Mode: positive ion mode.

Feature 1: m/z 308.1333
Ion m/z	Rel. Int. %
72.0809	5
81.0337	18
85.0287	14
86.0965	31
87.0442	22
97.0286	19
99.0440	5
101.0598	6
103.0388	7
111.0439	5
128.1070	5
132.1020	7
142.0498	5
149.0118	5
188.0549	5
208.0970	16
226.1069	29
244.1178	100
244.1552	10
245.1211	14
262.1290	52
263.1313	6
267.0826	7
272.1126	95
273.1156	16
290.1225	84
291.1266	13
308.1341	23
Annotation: C12H22NO8+; most likely C12H21NO8 as [M+H]+. No structure assigned. Retention 28 s.
Assigned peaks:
308.1341: C12H22NO8+ precursor
290.1225: C12H20NO7+ (loss of H2O)
272.1126: C12H18NO6+ (loss of 2 H2O)
262.1290: C11H20NO6+ (loss of CH2O2)
244.1178: C11H18NO5+ (loss of CH2O2 + H2O)
226.1069: C11H16NO4+ (loss of CH6O4)
208.0970: C11H14NO3+ (loss of CH8O5)
188.0549: C7H10NO5+ (loss of C5H12O3)
142.0498: C6H8NO3+ (loss of C6H14O5)
132.1020: C6H14NO2+ (loss of C6H8O6)
128.1070: C7H14NO+ (loss of C5H8O7)
111.0439: C6H7O2+ (loss of C6H15NO6)
103.0388: C4H7O3+
101.0598: C5H9O2+
99.0440: C5H7O2+
97.0286: C5H5O2+
87.0442: C4H7O2+
86.0965: C5H12N+
85.0287: C4H5O2+
81.0337: C5H5O+
72.0809: C4H10N+
Structure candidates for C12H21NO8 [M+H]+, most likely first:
CC(C)CC(NC(=O)C1OC(O)C(O)C(O)C1O)C(=O)O (in silico): 10%
something else: 90%

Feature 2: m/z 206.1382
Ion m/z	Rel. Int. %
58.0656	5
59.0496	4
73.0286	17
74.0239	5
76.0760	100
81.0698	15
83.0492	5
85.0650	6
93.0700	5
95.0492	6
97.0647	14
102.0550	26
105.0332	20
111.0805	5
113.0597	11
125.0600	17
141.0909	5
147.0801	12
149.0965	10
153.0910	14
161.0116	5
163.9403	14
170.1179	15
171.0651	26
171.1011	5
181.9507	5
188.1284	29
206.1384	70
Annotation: Composition C9H20NO4+; not identified further. Retention 41 s.
Assigned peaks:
206.1384: C9H20NO4+ precursor
188.1284: C9H18NO3+ (loss of H2O)
171.1011: C9H15O3+ (loss of H2O + NH3)
170.1179: C9H16NO2+ (loss of 2 H2O)
153.0910: C9H13O2+ (loss of 2 H2O + NH3)
141.0909: C8H13O2+ (loss of CH7NO2)
125.0600: C7H9O2+ (loss of C2H11NO2)
113.0597: C6H9O2+ (loss of C3H11NO2)
111.0805: C7H11O+ (loss of C2H9NO3)
105.0332: C7H5O+ (loss of C2H15NO3)
102.0550: C4H8NO2+ (loss of C5H12O2)
97.0647: C6H9O+ (loss of C3H11NO3)
95.0492: C6H7O+ (loss of C3H13NO3)
93.0700: C7H9+ (loss of C2H11NO4)
85.0650: C5H9O+ (loss of C4H11NO3)
83.0492: C5H7O+ (loss of C4H13NO3)
81.0698: C6H9+ (loss of C3H11NO4)
76.0760: C3H10NO+ (loss of C6H10O3)
74.0239: C2H4NO2+ (loss of C7H16O2)
73.0286: C3H5O2+ (loss of C6H15NO2)
59.0496: C3H7O+ (loss of C6H13NO3)
58.0656: C3H8N+ (loss of C6H12O4)

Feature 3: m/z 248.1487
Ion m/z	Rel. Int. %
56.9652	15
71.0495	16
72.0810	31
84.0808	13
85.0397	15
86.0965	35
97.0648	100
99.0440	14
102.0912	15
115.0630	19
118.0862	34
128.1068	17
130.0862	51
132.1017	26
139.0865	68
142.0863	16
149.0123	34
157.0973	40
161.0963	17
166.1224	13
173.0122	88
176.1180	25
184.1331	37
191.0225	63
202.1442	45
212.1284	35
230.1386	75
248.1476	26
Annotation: C11H22NO5+; most likely C11H21NO5 as [M+H]+. No structure assigned. Retention 29 s.
Assigned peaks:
248.1476: C11H22NO5+ precursor
230.1386: C11H20NO4+ (loss of H2O)
212.1284: C11H18NO3+ (loss of 2 H2O)
202.1442: C10H20NO3+ (loss of CH2O2)
184.1331: C10H18NO2+ (loss of CH2O2 + H2O)
166.1224: C10H16NO+ (loss of CH6O4)
142.0863: C7H12NO2+ (loss of C4H10O3)
132.1017: C6H14NO2+ (loss of C5H8O3)
130.0862: C6H12NO2+ (loss of C5H10O3)
128.1068: C7H14NO+ (loss of C4H8O4)
118.0862: C5H12NO2+ (loss of C6H10O3)
102.0912: C5H12NO+ (loss of C6H10O4)
99.0440: C5H7O2+ (loss of C6H15NO3)
97.0648: C6H9O+ (loss of C5H13NO4)
86.0965: C5H12N+ (loss of C6H10O5)
84.0808: C5H10N+ (loss of C6H12O5)
72.0810: C4H10N+ (loss of C7H12O5)
71.0495: C4H7O+ (loss of C7H15NO4)

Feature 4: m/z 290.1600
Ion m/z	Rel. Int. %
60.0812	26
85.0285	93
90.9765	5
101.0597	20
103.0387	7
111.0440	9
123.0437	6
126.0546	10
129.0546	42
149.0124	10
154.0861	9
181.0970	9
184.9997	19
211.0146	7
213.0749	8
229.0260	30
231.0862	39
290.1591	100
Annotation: [M+H]+ of CAR 6:1;O2, C13H23NO6 (rule-based lipid annotation). Only the carbons, unsaturation and extra oxygens of the chain are known. Retention 33 s.
Assigned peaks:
290.1591: C13H24NO6+ precursor
231.0862: C10H15O6+ (loss of C3H9N)
213.0749: C10H13O5+ (loss of C3H11NO)
154.0861: C8H12NO2+ (loss of C5H12O4)
129.0546: C6H9O3+ (loss of C7H15NO3)
126.0546: C6H8NO2+ (loss of C7H16O4)
123.0437: C7H7O2+ (loss of C6H17NO4)
111.0440: C6H7O2+ (loss of C7H17NO4)
103.0387: C4H7O3+ (loss of C9H17NO3)
101.0597: C5H9O2+ (loss of C8H15NO4)
85.0285: C4H5O2+
60.0812: C3H10N+

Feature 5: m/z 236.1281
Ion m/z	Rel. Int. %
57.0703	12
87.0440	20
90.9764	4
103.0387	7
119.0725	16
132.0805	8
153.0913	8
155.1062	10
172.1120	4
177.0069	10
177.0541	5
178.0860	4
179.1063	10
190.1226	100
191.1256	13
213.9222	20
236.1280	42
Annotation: C13H18NO3+; most likely C13H17NO3 as [M+H]+. No structure assigned. Retention 69 s.
Assigned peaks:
236.1280: C13H18NO3+ precursor
190.1226: C12H16NO+ (loss of CH2O2)
179.1063: C11H15O2+ (loss of C2H3NO)
178.0860: C10H12NO2+ (loss of C3H6O)
177.0541: C10H9O3+ (loss of C3H9N)
172.1120: C12H14N+ (loss of CH2O2 + H2O)
155.1062: C9H15O2+ (loss of C4H3NO)
153.0913: C9H13O2+ (loss of C4H5NO)
132.0805: C9H10N+ (loss of C4H8O3)
119.0725: C8H9N+•
103.0387: C4H7O3+ (loss of C9H11N)
87.0440: C4H7O2+ (loss of C9H11NO)
57.0703: C4H9+ (loss of C9H9NO3)

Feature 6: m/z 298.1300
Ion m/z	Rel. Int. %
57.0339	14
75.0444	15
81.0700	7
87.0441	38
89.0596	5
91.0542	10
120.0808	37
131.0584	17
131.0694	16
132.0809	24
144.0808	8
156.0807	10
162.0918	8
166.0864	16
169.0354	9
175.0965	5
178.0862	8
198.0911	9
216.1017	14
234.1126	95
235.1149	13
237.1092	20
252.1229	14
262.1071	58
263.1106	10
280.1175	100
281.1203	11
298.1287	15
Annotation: C14H20NO6+; most likely C14H19NO6 as [M+H]+. No structure assigned. Retention 34 s.
Assigned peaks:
298.1287: C14H20NO6+ precursor
280.1175: C14H18NO5+ (loss of H2O)
262.1071: C14H16NO4+ (loss of 2 H2O)
252.1229: C13H18NO4+ (loss of CH2O2)
234.1126: C13H16NO3+ (loss of CH2O2 + H2O)
216.1017: C13H14NO2+ (loss of CH6O4)
198.0911: C13H12NO+ (loss of CH8O5)
178.0862: C10H12NO2+ (loss of C4H8O4)
175.0965: C8H15O4+ (loss of C6H5NO2)
166.0864: C9H12NO2+ (loss of C5H8O4)
162.0918: C10H12NO+ (loss of C4H8O5)
156.0807: C11H10N+ (loss of C3H10O6)
144.0808: C10H10N+ (loss of C4H10O6)
132.0809: C9H10N+ (loss of C5H10O6)
131.0694: C6H11O3+ (loss of C8H9NO3)
120.0808: C8H10N+ (loss of C6H10O6)
91.0542: C7H7+
89.0596: C4H9O2+
87.0441: C4H7O2+
81.0700: C6H9+
75.0444: C3H7O2+
57.0339: C3H5O+
Structure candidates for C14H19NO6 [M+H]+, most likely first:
O=C(O)C(Cc1ccccc1)NCC1(O)OCC(O)C1O: 24%
O=C(O)C(Cc1ccccc1)NCC(=O)C(O)C(O)CO: 19%
something else: 57%

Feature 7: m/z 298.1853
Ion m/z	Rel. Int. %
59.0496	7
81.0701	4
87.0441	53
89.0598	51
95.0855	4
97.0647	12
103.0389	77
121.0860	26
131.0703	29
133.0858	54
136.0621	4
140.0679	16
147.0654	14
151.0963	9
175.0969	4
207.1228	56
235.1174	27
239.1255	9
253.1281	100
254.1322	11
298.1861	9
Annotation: C12H28NO7+; most likely C12H24O7 as [M+NH4]+. No structure assigned. Retention 71 s.
Assigned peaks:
298.1861: C12H28NO7+ precursor
253.1281: C10H21O7+ (loss of C2H7N)
235.1174: C10H19O6+ (loss of C2H9NO)
207.1228: C9H19O5+ (loss of C3H9NO2)
151.0963: C6H15O4+ (loss of C6H13NO3)
147.0654: C6H11O4+ (loss of C6H17NO3)
133.0858: C6H13O3+ (loss of C6H15NO4)
131.0703: C6H11O3+ (loss of C6H17NO4)
121.0860: C5H13O3+ (loss of C7H15NO4)
103.0389: C4H7O3+ (loss of C8H21NO4)
97.0647: C6H9O+
95.0855: C7H11+
89.0598: C4H9O2+
87.0441: C4H7O2+
81.0701: C6H9+
59.0496: C3H7O+
Structure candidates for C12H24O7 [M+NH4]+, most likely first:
CCOC(=O)COCCOCCOCCOCCO: 48%
something else: 52%

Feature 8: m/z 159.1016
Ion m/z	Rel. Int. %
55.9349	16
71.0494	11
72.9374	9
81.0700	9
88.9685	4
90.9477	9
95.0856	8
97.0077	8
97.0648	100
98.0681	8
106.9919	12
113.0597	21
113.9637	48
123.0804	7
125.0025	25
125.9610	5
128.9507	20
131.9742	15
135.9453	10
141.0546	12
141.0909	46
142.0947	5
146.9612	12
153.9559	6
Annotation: C8H15O3+; most likely C8H14O3 as [M+H]+. No structure assigned. Retention 48 s.
Assigned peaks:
141.0909: C8H13O2+ (loss of H2O)
123.0804: C8H11O+ (loss of 2 H2O)
113.0597: C6H9O2+ (loss of C2H6O)
97.0648: C6H9O+ (loss of C2H6O2)
95.0856: C7H11+ (loss of CH2O2 + H2O)
81.0700: C6H9+ (loss of C2H6O3)
71.0494: C4H7O+ (loss of C4H8O2)

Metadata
Species: Homo sapiens
MS platform: Q Exactive
This injection: time: day 2; method: C18 reverse phase, positive ESI, Q Exactive; material: feces; extract: ethanol-water (9:1)
